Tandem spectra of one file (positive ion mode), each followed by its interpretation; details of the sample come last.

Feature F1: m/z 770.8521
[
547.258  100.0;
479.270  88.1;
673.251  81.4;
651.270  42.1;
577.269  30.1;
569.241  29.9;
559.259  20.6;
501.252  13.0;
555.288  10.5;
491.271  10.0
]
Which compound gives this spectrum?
Not annotated. Retention 0.8 min.

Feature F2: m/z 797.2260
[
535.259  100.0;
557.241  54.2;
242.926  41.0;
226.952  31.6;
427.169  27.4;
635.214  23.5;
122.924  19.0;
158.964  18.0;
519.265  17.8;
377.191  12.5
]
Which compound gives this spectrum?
No annotation. Retention 0.8 min.

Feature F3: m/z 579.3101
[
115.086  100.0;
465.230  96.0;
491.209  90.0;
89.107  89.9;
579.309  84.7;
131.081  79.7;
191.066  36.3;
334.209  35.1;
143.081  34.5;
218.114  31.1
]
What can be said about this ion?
Likely formula C22H42N8O10 ([M+H]+, ion C22H43N8O10+). Likely class: Carboxylic acids and derivatives. (p = 0.99). Retention 0.7 min.
Assigned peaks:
579.309 precursor
491.209 C18H31N6O10+ loss of C4H12N2
465.230 C17H33N6O9+
334.209 C13H28N5O5+
218.114 C8H16N3O4+
191.066 C6H11N2O5+
143.081 C6H11N2O2+
131.081 C5H11N2O2+
115.086 C5H11N2O+
89.107 C4H13N2+

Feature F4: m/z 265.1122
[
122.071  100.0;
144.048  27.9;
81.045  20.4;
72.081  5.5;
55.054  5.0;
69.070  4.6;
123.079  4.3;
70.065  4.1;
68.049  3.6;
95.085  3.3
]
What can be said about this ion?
[M]+ of C12H17N4OS. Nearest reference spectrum Thiamine, c1(C)c(CCO)sc[n+]1Cc1cnc(C)[nH]c1=N; the fit is partial, so an isomer is as likely. (Diazines). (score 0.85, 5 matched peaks). Retention 1.0 min.
Assigned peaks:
144.048 C6H10NOS+
122.071 C6H8N3+
81.045 C4H5N2+

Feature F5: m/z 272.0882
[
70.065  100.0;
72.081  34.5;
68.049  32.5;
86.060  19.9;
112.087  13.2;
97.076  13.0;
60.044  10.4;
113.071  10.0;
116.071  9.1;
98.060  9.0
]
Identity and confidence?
Precursor ion composition C10H14N3O6+; no structure assigned. Retention 1.0 min.
Assigned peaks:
116.071 C5H10NO2+
113.071 C5H9N2O+
112.087 C5H10N3+
98.060 C5H8NO+
97.076 C5H9N2+
86.060 C4H8NO+
72.081 C4H10N+
70.065 C4H8N+
68.049 C4H6N+
60.044 C2H6NO+

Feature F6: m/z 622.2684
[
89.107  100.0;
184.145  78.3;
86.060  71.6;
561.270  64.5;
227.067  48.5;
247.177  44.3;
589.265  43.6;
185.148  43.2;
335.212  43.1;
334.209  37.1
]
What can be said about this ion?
The ion is C23H40N7O13+. Another ion of the same compound would help confirm this. (p = 0.92). Retention 0.9 min.
Assigned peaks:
334.209 C13H28N5O5+
247.177 C10H23N4O3+
227.067 C9H11N2O5+
184.145 C9H18N3O+
89.107 C4H13N2+
86.060 C4H8NO+

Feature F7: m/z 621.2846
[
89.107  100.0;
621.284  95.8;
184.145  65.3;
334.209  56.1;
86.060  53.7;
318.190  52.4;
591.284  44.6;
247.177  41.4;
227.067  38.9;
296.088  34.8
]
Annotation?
Likely formula C23H40N8O12 ([M+H]+, ion C23H41N8O12+). (p = 0.94). Retention 1.1 min.
Assigned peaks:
621.284 precursor
334.209 C13H28N5O5+
247.177 C10H23N4O3+
227.067 C9H11N2O5+
184.145 C9H18N3O+
89.107 C4H13N2+
86.060 C4H8NO+

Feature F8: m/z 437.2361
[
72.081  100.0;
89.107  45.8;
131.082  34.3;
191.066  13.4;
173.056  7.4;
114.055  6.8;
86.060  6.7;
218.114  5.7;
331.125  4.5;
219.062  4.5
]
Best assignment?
Likely formula C16H32N6O8 ([M+H]+, ion C16H33N6O8+). (p = 0.95). Retention 0.8 min.
Assigned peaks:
219.062 C7H11N2O6+
218.114 C8H16N3O4+
191.066 C6H11N2O5+
173.056 C6H9N2O4+
131.082 C5H11N2O2+
114.055 C5H8NO2+
89.107 C4H13N2+
86.060 C4H8NO+
72.081 C4H10N+

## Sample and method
Source: Burkholderia
Instrument: Orbitrap ID-X
Study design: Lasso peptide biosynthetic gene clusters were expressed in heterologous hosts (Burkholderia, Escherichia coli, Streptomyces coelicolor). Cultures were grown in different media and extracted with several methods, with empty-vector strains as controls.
Extract: XAD resin
Genotype: empty vector control
Method: Orbitrap ID-X LC-MS/MS
Title: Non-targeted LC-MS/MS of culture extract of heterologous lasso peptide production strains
